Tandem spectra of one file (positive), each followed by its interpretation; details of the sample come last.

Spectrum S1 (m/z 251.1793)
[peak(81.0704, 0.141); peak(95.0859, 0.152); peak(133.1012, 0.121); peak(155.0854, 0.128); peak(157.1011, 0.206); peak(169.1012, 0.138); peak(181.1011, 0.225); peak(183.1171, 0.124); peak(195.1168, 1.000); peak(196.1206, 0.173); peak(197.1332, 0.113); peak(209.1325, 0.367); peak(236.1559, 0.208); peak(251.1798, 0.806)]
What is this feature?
Ion formula C19H23+; adduct and structure open. Eluted at 5.6 min.
Peak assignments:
251.1798 = C19H23+ (precursor)
236.1559 = C18H20+•
209.1325 = C16H17+ (loss of C3H6)
197.1332 = C15H17+ (loss of C4H6)
195.1168 = C15H15+ (loss of C4H8)
183.1171 = C14H15+ (loss of C5H8)
181.1011 = C14H13+ (loss of C5H10)
169.1012 = C13H13+ (loss of C6H10)
157.1011 = C12H13+ (loss of C7H10)
155.0854 = C12H11+ (loss of C7H12)
95.0859 = C7H11+ (loss of C12H12)
81.0704 = C6H9+ (loss of C13H14)

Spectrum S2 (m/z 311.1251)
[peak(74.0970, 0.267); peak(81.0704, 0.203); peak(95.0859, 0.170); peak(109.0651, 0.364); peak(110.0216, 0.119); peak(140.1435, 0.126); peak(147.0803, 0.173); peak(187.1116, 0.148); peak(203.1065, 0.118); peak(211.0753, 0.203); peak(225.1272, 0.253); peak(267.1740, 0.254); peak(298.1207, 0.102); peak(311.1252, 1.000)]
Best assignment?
Ion formula C17H20NaO4+; adduct and structure open. This ion alone may not settle the call. Eluted at 5.6 min.
Peak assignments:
311.1252 = C17H20NaO4+ (precursor)
225.1272 = C16H17O+ (loss of CH3NaO3)
211.0753 = C14H11O2+ (loss of C3H9NaO2)
203.1065 = C13H15O2+ (loss of C4H5NaO2)
187.1116 = C13H15O+ (loss of C4H5NaO3)
147.0803 = C10H11O+ (loss of C7H9NaO3)
109.0651 = C7H9O+
95.0859 = C7H11+
81.0704 = C6H9+

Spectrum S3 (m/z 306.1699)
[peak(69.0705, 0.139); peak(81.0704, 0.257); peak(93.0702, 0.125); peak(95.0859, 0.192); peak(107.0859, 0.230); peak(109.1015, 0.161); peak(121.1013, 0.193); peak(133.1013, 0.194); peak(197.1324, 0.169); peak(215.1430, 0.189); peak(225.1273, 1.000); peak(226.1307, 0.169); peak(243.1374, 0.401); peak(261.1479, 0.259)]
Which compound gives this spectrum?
Ion C17H24NO4+, likely [M+NH4]+ of C17H20O4; structure open. Eluted at 5.6 min.
Peak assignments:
261.1479 = C16H21O3+ (loss of CH3NO)
243.1374 = C16H19O2+ (loss of CH5NO2)
225.1273 = C16H17O+ (loss of CH7NO3)
215.1430 = C15H19O+ (loss of C2H5NO3)
197.1324 = C15H17+ (loss of C2H7NO4)
109.1015 = C8H13+ (loss of C9H11NO4)
107.0859 = C8H11+ (loss of C9H13NO4)
95.0859 = C7H11+
93.0702 = C7H9+
81.0704 = C6H9+
69.0705 = C5H9+

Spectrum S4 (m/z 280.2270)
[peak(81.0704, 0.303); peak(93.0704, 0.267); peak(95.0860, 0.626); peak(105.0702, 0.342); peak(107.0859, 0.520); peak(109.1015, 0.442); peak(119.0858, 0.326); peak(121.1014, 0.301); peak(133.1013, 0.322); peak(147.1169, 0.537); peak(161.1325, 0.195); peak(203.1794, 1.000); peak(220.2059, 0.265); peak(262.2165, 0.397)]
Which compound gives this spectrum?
Ion C17H30NO2+, likely [M+H]+ of C17H29NO2; structure open. Eluted at 5.6 min.
Peak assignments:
262.2165 = C17H28NO+ (loss of H2O)
220.2059 = C15H26N+ (loss of C2H4O2)
203.1794 = C15H23+ (loss of C2H7NO2)
161.1325 = C12H17+ (loss of C5H13NO2)
119.0858 = C9H11+ (loss of C8H19NO2)
109.1015 = C8H13+ (loss of C9H17NO2)
107.0859 = C8H11+ (loss of C9H19NO2)
105.0702 = C8H9+ (loss of C9H21NO2)
95.0860 = C7H11+ (loss of C10H19NO2)
93.0704 = C7H9+ (loss of C10H21NO2)
81.0704 = C6H9+ (loss of C11H21NO2)

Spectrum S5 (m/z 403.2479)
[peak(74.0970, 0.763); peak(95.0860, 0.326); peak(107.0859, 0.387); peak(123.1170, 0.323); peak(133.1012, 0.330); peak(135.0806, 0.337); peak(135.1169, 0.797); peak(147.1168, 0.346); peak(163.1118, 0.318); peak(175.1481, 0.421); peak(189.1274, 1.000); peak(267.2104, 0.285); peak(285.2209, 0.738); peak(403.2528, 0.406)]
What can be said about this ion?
Ion formula C24H35O5+; adduct and structure open. Eluted at 5.7 min.
Peak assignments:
403.2528 = C24H35O5+ (precursor)
285.2209 = C20H29O+ (loss of C4H6O4)
267.2104 = C20H27+ (loss of C4H8O5)
189.1274 = C13H17O+
175.1481 = C13H19+
163.1118 = C11H15O+
135.0806 = C9H11O+
107.0859 = C8H11+
95.0860 = C7H11+

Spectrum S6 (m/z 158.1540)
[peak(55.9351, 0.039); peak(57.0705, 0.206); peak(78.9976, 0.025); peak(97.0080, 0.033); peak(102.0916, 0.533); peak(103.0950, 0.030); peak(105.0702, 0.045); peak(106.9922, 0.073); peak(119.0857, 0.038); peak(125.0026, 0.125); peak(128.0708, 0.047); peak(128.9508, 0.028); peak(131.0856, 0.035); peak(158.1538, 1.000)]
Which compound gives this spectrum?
Ion formula C9H20NO+; adduct and structure open. Eluted at 5.7 min.
Peak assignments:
158.1538 = C9H20NO+ (precursor)
102.0916 = C5H12NO+ (loss of C4H8)
57.0705 = C4H9+ (loss of C5H11NO)

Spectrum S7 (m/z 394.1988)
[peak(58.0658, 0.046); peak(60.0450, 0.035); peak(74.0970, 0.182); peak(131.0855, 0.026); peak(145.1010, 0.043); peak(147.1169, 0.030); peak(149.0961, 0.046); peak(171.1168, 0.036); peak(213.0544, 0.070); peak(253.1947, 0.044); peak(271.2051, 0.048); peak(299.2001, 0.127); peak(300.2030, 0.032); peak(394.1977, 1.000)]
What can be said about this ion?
Ion formula C22H29NNaO4+; adduct and structure open. This ion alone may not settle the call. Eluted at 5.7 min.
Peak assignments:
394.1977 = C22H29NNaO4+ (precursor)
299.2001 = C20H27O2+ (loss of C2H2NNaO2)
271.2051 = C19H27O+ (loss of C3H2NNaO3)
253.1947 = C19H25+ (loss of C3H4NNaO4)
213.0544 = C13H9O3+ (loss of C9H20NNaO)
171.1168 = C13H15+
74.0970 = C4H12N+
60.0450 = C2H6NO+
58.0658 = C3H8N+

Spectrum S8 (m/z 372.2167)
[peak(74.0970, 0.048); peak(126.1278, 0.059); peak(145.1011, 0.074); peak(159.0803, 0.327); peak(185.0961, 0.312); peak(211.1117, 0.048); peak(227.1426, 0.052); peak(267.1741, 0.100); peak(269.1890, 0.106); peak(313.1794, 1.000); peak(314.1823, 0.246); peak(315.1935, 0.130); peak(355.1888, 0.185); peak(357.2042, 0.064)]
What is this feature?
Ion formula C22H30NO4+; adduct and structure open. Eluted at 5.7 min.
Peak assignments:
313.1794 = C20H25O3+ (loss of C2H5NO)
267.1741 = C19H23O+ (loss of C3H7NO3)
227.1426 = C16H19O+ (loss of C6H11NO3)
211.1117 = C15H15O+ (loss of C7H15NO3)
185.0961 = C13H13O+ (loss of C9H17NO3)
159.0803 = C11H11O+

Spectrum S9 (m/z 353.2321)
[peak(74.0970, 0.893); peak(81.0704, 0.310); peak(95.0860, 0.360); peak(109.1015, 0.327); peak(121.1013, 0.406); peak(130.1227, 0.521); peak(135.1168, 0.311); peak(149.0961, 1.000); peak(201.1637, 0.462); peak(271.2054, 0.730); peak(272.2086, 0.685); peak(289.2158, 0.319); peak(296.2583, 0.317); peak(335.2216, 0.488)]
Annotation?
Ion C20H33O5+, likely [M+H]+ of C20H32O5; structure open. Eluted at 5.7 min.
Peak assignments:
335.2216 = C20H31O4+ (loss of H2O)
289.2158 = C19H29O2+ (loss of CH2O2 + H2O)
271.2054 = C19H27O+ (loss of CH6O4)
201.1637 = C15H21+ (loss of C5H12O5)
109.1015 = C8H13+
95.0860 = C7H11+
81.0704 = C6H9+

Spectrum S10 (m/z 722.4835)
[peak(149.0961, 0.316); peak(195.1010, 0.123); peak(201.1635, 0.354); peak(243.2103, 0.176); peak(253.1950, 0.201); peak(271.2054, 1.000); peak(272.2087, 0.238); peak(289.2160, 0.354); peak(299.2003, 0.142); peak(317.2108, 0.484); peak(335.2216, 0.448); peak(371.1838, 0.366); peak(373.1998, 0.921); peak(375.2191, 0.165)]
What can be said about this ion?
Ion formula C40H68NO10+; adduct and structure open. This ion alone may not settle the call. Eluted at 5.7 min.
Peak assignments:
375.2191 = C25H29NO2+•
335.2216 = C20H31O4+
317.2108 = C20H29O3+
299.2003 = C20H27O2+
289.2160 = C19H29O2+
271.2054 = C19H27O+
253.1950 = C19H25+
243.2103 = C18H27+
201.1635 = C15H21+
195.1010 = C11H15O3+

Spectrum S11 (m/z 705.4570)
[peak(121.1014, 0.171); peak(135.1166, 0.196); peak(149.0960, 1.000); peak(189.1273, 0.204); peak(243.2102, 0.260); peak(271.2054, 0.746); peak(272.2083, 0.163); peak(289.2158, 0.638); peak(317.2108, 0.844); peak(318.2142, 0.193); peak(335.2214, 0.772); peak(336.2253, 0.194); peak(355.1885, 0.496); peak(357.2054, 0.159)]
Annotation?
Ion formula C40H65O10+; adduct and structure open. Eluted at 5.8 min.
Peak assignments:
335.2214 = C20H31O4+
317.2108 = C20H29O3+
289.2158 = C19H29O2+
271.2054 = C19H27O+
243.2102 = C18H27+
189.1273 = C13H17O+

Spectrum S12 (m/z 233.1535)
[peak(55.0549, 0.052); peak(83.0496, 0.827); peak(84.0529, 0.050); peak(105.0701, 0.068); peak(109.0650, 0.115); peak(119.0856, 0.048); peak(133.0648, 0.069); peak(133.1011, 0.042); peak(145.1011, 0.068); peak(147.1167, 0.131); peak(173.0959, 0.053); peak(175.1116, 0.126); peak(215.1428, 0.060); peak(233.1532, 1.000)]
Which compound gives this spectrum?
Ion formula C15H21O2+; adduct and structure open. Eluted at 5.8 min.
Peak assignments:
233.1532 = C15H21O2+ (precursor)
215.1428 = C15H19O+ (loss of H2O)
175.1116 = C12H15O+ (loss of C3H6O)
173.0959 = C12H13O+ (loss of C3H8O)
133.0648 = C9H9O+ (loss of C6H12O)
119.0856 = C9H11+ (loss of C6H10O2)
109.0650 = C7H9O+ (loss of C8H12O)
105.0701 = C8H9+ (loss of C7H12O2)
83.0496 = C5H7O+ (loss of C10H14O)
55.0549 = C4H7+ (loss of C11H14O2)

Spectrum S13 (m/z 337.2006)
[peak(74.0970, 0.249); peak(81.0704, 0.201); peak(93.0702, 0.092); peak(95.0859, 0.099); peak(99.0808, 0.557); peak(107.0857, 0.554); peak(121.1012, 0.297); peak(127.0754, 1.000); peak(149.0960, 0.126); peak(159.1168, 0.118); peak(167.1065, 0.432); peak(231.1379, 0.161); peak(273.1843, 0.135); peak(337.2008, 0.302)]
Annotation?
Ion C19H29O5+, likely [M+H]+ of C19H28O5; structure open. Eluted at 5.8 min.
Peak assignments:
337.2008 = C19H29O5+ (precursor)
231.1379 = C15H19O2+ (loss of C4H10O3)
167.1065 = C10H15O2+ (loss of C9H14O3)
127.0754 = C7H11O2+
107.0857 = C8H11+
99.0808 = C6H11O+
95.0859 = C7H11+
93.0702 = C7H9+
81.0704 = C6H9+

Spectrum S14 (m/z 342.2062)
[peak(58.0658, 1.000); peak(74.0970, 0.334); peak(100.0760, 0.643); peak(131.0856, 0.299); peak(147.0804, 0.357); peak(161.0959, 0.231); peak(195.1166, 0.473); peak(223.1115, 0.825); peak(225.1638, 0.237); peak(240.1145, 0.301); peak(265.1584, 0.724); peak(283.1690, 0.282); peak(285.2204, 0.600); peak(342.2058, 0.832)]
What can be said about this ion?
Ion formula C21H28NO3+; adduct and structure open. Eluted at 5.8 min.
Peak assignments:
342.2058 = C21H28NO3+ (precursor)
283.1690 = C19H23O2+ (loss of C2H5NO)
265.1584 = C19H21O+ (loss of C2H7NO2)
240.1145 = C16H16O2+•
225.1638 = C17H21+ (loss of C4H7NO3)
223.1115 = C16H15O+ (loss of C5H13NO2)
195.1166 = C15H15+ (loss of C6H13NO3)
161.0959 = C11H13O+ (loss of C10H15NO2)
147.0804 = C10H11O+ (loss of C11H17NO2)
100.0760 = C5H10NO+
74.0970 = C4H12N+
58.0658 = C3H8N+

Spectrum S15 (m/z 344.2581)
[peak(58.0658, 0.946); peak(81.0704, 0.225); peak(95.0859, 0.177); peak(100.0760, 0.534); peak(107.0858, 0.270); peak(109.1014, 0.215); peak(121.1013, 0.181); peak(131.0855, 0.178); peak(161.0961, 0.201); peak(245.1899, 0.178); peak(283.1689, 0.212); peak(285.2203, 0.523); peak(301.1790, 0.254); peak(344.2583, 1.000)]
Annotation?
Ion formula C22H34NO2+; adduct and structure open. Eluted at 5.8 min.
Peak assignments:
344.2583 = C22H34NO2+ (precursor)
245.1899 = C17H25O+ (loss of C5H9NO)
161.0961 = C11H13O+ (loss of C11H21NO)
109.1014 = C8H13+
107.0858 = C8H11+
100.0760 = C5H10NO+
95.0859 = C7H11+
81.0704 = C6H9+
58.0658 = C3H8N+

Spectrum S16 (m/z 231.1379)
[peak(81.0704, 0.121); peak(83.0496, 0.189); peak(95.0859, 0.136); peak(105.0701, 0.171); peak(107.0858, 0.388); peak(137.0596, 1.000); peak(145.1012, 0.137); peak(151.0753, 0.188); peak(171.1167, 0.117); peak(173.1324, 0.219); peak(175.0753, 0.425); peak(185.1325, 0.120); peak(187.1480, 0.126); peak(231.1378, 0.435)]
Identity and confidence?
Ion formula C15H19O2+; adduct and structure open. May be an in-source fragment of S13. Eluted at 5.8 min.
Peak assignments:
231.1378 = C15H19O2+ (precursor)
187.1480 = C14H19+ (loss of CO2)
185.1325 = C14H17+ (loss of CH2O2)
175.0753 = C11H11O2+ (loss of C4H8)
171.1167 = C13H15+ (loss of C2H4O2)
151.0753 = C9H11O2+ (loss of C6H8)
137.0596 = C8H9O2+ (loss of C7H10)
107.0858 = C8H11+ (loss of C7H8O2)
105.0701 = C8H9+ (loss of C7H10O2)
95.0859 = C7H11+ (loss of C8H8O2)
83.0496 = C5H7O+ (loss of C10H12O)
81.0704 = C6H9+ (loss of C9H10O2)

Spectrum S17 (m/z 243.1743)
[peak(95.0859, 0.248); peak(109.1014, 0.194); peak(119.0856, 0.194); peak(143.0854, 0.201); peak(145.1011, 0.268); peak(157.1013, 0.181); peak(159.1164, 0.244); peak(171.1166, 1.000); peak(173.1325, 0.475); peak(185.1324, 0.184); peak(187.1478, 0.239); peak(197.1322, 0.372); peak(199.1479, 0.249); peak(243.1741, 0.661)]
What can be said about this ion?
Ion formula C17H23O+; adduct and structure open. Eluted at 5.8 min.
Peak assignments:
243.1741 = C17H23O+ (precursor)
199.1479 = C15H19+ (loss of C2H4O)
197.1322 = C15H17+ (loss of C2H6O)
187.1478 = C14H19+ (loss of C3H4O)
185.1324 = C14H17+ (loss of C3H6O)
171.1166 = C13H15+ (loss of C4H8O)
157.1013 = C12H13+ (loss of C5H10O)
143.0854 = C11H11+ (loss of C6H12O)
119.0856 = C9H11+ (loss of C8H12O)
109.1014 = C8H13+ (loss of C9H10O)
95.0859 = C7H11+ (loss of C10H12O)

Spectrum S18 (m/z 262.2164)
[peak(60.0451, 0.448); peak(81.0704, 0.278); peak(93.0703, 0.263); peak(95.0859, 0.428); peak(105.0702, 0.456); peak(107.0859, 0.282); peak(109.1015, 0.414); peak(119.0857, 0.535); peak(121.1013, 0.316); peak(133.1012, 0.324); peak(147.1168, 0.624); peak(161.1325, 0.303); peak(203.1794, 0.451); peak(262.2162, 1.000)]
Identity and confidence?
Ion formula C17H28NO+; adduct and structure open. Eluted at 5.9 min.
Peak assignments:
262.2162 = C17H28NO+ (precursor)
203.1794 = C15H23+ (loss of C2H5NO)
161.1325 = C12H17+ (loss of C5H11NO)
119.0857 = C9H11+ (loss of C8H17NO)
109.1015 = C8H13+ (loss of C9H15NO)
107.0859 = C8H11+ (loss of C9H17NO)
105.0702 = C8H9+ (loss of C9H19NO)
95.0859 = C7H11+ (loss of C10H17NO)
93.0703 = C7H9+ (loss of C10H19NO)
81.0704 = C6H9+ (loss of C11H19NO)
60.0451 = C2H6NO+

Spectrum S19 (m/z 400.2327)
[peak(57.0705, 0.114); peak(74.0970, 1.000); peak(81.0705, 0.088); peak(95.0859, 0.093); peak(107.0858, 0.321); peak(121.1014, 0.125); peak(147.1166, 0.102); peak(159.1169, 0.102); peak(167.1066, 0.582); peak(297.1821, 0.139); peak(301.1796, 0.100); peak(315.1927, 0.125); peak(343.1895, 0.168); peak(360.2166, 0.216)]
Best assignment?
Ion formula C20H34NO7+; adduct and structure open. Eluted at 5.9 min.
Peak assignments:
301.1796 = C19H25O3+ (loss of CH9NO4)
167.1066 = C10H15O2+
107.0858 = C8H11+
95.0859 = C7H11+
81.0705 = C6H9+
57.0705 = C4H9+

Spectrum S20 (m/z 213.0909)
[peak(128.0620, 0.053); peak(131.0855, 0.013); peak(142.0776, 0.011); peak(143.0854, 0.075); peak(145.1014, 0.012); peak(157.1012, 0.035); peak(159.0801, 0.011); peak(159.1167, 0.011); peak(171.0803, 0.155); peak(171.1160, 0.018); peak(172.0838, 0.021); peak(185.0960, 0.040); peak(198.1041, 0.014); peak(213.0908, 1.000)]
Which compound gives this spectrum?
Ion formula C14H13O2+; adduct and structure open. Eluted at 5.9 min.
Peak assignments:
213.0908 = C14H13O2+ (precursor)
185.0960 = C13H13O+ (loss of CO)
171.0803 = C12H11O+ (loss of C2H2O)
159.0801 = C11H11O+ (loss of C3H2O)
157.1012 = C12H13+ (loss of C2O2)
143.0854 = C11H11+ (loss of C3H2O2)
128.0620 = C10H8+•

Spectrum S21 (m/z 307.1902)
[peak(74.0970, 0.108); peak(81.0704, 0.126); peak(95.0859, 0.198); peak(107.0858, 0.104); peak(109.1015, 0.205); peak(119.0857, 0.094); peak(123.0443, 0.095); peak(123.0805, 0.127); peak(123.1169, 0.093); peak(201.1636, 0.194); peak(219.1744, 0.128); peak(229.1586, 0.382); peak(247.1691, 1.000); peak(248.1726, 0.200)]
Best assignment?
Ion C18H27O4+, likely [M+H]+ of C18H26O4; structure open. Eluted at 5.9 min.
Candidates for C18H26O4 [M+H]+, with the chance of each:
CC(=O)OC1C(=O)C2(C)C(C)=CCCC2C(C)(CC=O)C1C, p=0.14
CC(=O)OC1CC2(C)OC3C=C(C)CCC3(C)C1(C)C21CO1, p=0.04
CC(=O)OC1CCC2(C)C3(C)CCC(C)=CC3OC1C21CO1, p=0.04
CC(=O)OCC1=CCC(C)(C)C(=O)C(C)CC(C)=CC(=O)C1, p=0.03
CC(=O)OC1CCC2(C)C3=CC(=O)OC3(C)CCC2C1(C)C, p=0.03
none of these, p=0.72
Peak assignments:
247.1691 = C16H23O2+ (loss of C2H4O2)
229.1586 = C16H21O+ (loss of C2H6O3)
219.1744 = C15H23O+ (loss of C3H4O3)
201.1636 = C15H21+ (loss of C3H6O4)
123.0805 = C8H11O+ (loss of C10H16O3)
123.0443 = C7H7O2+ (loss of C11H20O2)
119.0857 = C9H11+ (loss of C9H16O4)
109.1015 = C8H13+ (loss of C10H14O4)
107.0858 = C8H11+
95.0859 = C7H11+
81.0704 = C6H9+

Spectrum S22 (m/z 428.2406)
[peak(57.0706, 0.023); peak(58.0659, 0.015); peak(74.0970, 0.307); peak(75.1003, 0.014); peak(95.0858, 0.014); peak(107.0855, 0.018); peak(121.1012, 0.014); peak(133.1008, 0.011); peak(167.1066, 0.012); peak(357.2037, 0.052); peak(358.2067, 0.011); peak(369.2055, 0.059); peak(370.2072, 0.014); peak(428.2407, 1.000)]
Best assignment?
Ion formula C23H35NNaO5+; adduct and structure open. This ion alone may not settle the call. Eluted at 5.9 min.
Peak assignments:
428.2407 = C23H35NNaO5+ (precursor)
369.2055 = C23H29O4+ (loss of H6NNaO)
357.2037 = C20H30NaO4+ (loss of C3H5NO)
167.1066 = C10H15O2+
107.0855 = C8H11+
95.0858 = C7H11+
74.0970 = C4H12N+
58.0659 = C3H8N+
57.0706 = C4H9+

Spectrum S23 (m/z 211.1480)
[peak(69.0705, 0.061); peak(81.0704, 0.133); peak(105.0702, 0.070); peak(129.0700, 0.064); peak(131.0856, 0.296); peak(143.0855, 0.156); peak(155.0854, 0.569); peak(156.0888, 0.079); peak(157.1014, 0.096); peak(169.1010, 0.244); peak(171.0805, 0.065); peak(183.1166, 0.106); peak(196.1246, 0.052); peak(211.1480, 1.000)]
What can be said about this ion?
Ion formula C16H19+; adduct and structure open. Eluted at 5.9 min.
Peak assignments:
211.1480 = C16H19+ (precursor)
183.1166 = C14H15+ (loss of C2H4)
169.1010 = C13H13+ (loss of C3H6)
157.1014 = C12H13+ (loss of C4H6)
155.0854 = C12H11+ (loss of C4H8)
143.0855 = C11H11+ (loss of C5H8)
129.0700 = C10H9+ (loss of C6H10)
105.0702 = C8H9+ (loss of C8H10)
81.0704 = C6H9+ (loss of C10H10)
69.0705 = C5H9+ (loss of C11H10)

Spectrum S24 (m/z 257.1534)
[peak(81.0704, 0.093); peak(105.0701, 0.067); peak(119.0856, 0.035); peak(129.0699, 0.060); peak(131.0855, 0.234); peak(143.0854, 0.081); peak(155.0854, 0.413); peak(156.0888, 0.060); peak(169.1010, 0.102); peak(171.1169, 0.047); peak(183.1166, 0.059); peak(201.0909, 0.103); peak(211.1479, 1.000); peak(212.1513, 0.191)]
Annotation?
Ion formula C17H21O2+; adduct and structure open. Eluted at 5.9 min.
Peak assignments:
211.1479 = C16H19+ (loss of CH2O2)
201.0909 = C13H13O2+ (loss of C4H8)
183.1166 = C14H15+ (loss of C3H6O2)
171.1169 = C13H15+ (loss of C4H6O2)
169.1010 = C13H13+ (loss of C4H8O2)
155.0854 = C12H11+ (loss of C5H10O2)
143.0854 = C11H11+ (loss of C6H10O2)
129.0699 = C10H9+ (loss of C7H12O2)
105.0701 = C8H9+ (loss of C9H12O2)
81.0704 = C6H9+ (loss of C11H12O2)

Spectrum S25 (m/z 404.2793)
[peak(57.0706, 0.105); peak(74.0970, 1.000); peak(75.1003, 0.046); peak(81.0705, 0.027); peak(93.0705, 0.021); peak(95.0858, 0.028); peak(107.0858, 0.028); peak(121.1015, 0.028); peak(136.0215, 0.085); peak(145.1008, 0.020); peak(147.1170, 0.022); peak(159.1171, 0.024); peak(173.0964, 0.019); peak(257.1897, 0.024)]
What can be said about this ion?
Ion formula C24H38NO4+; adduct and structure open. Eluted at 5.9 min.
Peak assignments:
74.0970 = C4H12N+
57.0706 = C4H9+

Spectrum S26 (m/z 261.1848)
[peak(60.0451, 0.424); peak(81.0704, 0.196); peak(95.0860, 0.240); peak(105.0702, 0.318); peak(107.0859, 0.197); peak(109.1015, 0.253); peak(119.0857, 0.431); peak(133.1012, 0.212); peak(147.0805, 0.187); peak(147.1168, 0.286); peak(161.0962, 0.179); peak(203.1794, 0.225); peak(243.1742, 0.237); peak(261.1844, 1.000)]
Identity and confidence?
Ion formula C17H25O2+; adduct and structure open. Eluted at 5.9 min.
Peak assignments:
261.1844 = C17H25O2+ (precursor)
243.1742 = C17H23O+ (loss of H2O)
203.1794 = C15H23+ (loss of C2H2O2)
161.0962 = C11H13O+ (loss of C6H12O)
147.0805 = C10H11O+ (loss of C7H14O)
119.0857 = C9H11+ (loss of C8H14O2)
109.1015 = C8H13+ (loss of C9H12O2)
107.0859 = C8H11+ (loss of C9H14O2)
105.0702 = C8H9+ (loss of C9H16O2)
95.0860 = C7H11+ (loss of C10H14O2)
81.0704 = C6H9+ (loss of C11H16O2)

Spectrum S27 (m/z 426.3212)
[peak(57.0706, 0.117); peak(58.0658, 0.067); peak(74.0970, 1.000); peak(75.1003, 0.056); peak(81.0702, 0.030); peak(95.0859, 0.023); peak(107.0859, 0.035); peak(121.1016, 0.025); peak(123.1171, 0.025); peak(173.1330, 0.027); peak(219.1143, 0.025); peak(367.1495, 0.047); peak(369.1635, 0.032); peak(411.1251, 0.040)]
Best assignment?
Ion formula C24H44NO5+; adduct and structure open. Eluted at 6.0 min.
Peak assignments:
57.0706 = C4H9+

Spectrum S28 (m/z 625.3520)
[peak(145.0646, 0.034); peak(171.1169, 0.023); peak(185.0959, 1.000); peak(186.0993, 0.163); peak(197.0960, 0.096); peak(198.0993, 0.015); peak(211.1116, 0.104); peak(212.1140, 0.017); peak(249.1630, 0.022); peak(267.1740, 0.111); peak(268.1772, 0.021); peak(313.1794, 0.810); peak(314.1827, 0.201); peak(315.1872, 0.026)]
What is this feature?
Ion formula C40H49O6+; adduct and structure open. Eluted at 6.0 min.
Peak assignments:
313.1794 = C20H25O3+
267.1740 = C19H23O+
211.1116 = C15H15O+
197.0960 = C14H13O+
185.0959 = C13H13O+

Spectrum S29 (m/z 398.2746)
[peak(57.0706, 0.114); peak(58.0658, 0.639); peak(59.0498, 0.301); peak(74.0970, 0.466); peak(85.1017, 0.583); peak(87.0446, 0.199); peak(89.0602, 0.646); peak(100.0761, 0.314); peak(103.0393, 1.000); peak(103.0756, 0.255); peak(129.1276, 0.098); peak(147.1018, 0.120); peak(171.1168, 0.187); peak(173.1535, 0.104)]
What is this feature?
Ion formula C18H40NO8+; adduct and structure open. Eluted at 6.0 min.
Peak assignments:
173.1535 = C10H21O2+
171.1168 = C13H15+
147.1018 = C7H15O3+
129.1276 = C8H17O+
103.0756 = C5H11O2+
103.0393 = C4H7O3+
89.0602 = C4H9O2+
87.0446 = C4H7O2+
85.1017 = C6H13+
59.0498 = C3H7O+
57.0706 = C4H9+

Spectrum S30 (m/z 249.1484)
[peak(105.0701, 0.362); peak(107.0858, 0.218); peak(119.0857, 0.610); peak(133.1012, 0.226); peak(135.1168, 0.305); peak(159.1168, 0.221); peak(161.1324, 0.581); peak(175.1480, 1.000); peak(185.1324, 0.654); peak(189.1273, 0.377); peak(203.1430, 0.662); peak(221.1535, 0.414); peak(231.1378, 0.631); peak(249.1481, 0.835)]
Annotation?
Ion C15H21O3+, likely [M+H]+ of C15H20O3; structure open. Eluted at 6.0 min.
Peak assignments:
249.1481 = C15H21O3+ (precursor)
231.1378 = C15H19O2+ (loss of H2O)
221.1535 = C14H21O2+ (loss of CO)
203.1430 = C14H19O+ (loss of CH2O2)
189.1273 = C13H17O+ (loss of C2H4O2)
185.1324 = C14H17+ (loss of CH2O2 + H2O)
175.1480 = C13H19+ (loss of C2H2O3)
161.1324 = C12H17+ (loss of C3H4O3)
119.0857 = C9H11+ (loss of C6H10O3)
107.0858 = C8H11+ (loss of C7H10O3)
105.0701 = C8H9+ (loss of C7H12O3)

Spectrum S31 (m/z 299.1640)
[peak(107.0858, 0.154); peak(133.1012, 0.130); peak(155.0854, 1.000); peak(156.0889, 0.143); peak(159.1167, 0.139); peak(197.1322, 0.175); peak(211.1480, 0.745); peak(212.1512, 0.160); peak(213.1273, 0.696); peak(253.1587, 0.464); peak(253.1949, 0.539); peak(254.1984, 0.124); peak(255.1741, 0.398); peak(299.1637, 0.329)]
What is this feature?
Ion formula C19H23O3+; adduct and structure open. May be an in-source fragment. Eluted at 6.0 min.
Peak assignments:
299.1637 = C19H23O3+ (precursor)
255.1741 = C18H23O+ (loss of CO2)
253.1587 = C18H21O+ (loss of CH2O2)
213.1273 = C15H17O+ (loss of C4H6O2)
211.1480 = C16H19+ (loss of C3H4O3)
197.1322 = C15H17+ (loss of C4H6O3)
155.0854 = C12H11+ (loss of C7H12O3)
107.0858 = C8H11+ (loss of C11H12O3)

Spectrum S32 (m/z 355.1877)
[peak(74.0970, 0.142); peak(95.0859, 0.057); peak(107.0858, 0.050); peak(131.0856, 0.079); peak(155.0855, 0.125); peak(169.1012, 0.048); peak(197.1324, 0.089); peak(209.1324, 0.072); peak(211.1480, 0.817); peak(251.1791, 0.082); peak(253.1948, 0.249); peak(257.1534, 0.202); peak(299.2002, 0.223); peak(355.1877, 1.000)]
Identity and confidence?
Ion C20H28NaO4+, likely [M+Na]+ of C20H28O4; structure open. Eluted at 6.0 min.
Peak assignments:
355.1877 = C20H28NaO4+ (precursor)
257.1534 = C17H21O2+ (loss of C3H7NaO2)
253.1948 = C19H25+ (loss of CH3NaO4)
251.1791 = C19H23+ (loss of CH5NaO4)
211.1480 = C16H19+ (loss of C4H9NaO4)
209.1324 = C16H17+ (loss of C4H11NaO4)
197.1324 = C15H17+ (loss of C5H11NaO4)
169.1012 = C13H13+ (loss of C7H15NaO4)
155.0855 = C12H11+
107.0858 = C8H11+
95.0859 = C7H11+

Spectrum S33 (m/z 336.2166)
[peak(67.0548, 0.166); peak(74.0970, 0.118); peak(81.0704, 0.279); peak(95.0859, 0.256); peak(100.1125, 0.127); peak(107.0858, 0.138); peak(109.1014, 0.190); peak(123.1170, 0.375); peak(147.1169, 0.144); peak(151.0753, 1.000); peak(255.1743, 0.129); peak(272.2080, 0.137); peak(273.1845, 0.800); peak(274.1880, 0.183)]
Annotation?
Ion C19H30NO4+, likely [M+NH4]+ of C19H26O4; structure open. Eluted at 6.0 min.
Candidates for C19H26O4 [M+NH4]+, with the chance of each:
CC1(C(=O)O)CCCC2(C)C3CCC(=CC(=O)O)C=C3CCC12 (in silico), p=0.08
COc1cc2c(cc1CO)CCC1C(C)(C(=O)O)CCCC21C, p=0.05
CC1(C(=O)O)CCCC2(C)C1CC(=O)C13CC(=O)C(CCC12)C3, p=0.05
none of these, p=0.82
Peak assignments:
273.1845 = C18H25O2+ (loss of CH5NO2)
255.1743 = C18H23O+ (loss of CH7NO3)
151.0753 = C9H11O2+ (loss of C10H19NO2)
109.1014 = C8H13+
107.0858 = C8H11+
95.0859 = C7H11+
81.0704 = C6H9+
67.0548 = C5H7+

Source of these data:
Source given for the study: environmental samples
MS platform: Q Exactive HF
Preparation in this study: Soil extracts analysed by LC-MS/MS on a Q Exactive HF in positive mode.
Method: positive mode LC-MS/MS, Q Exactive HF
Setting: forest
Material: forest soil
Study: Tuebingen Forest Soil Meta-Metabolome
Keywords: Soil, Meta-Metabolome
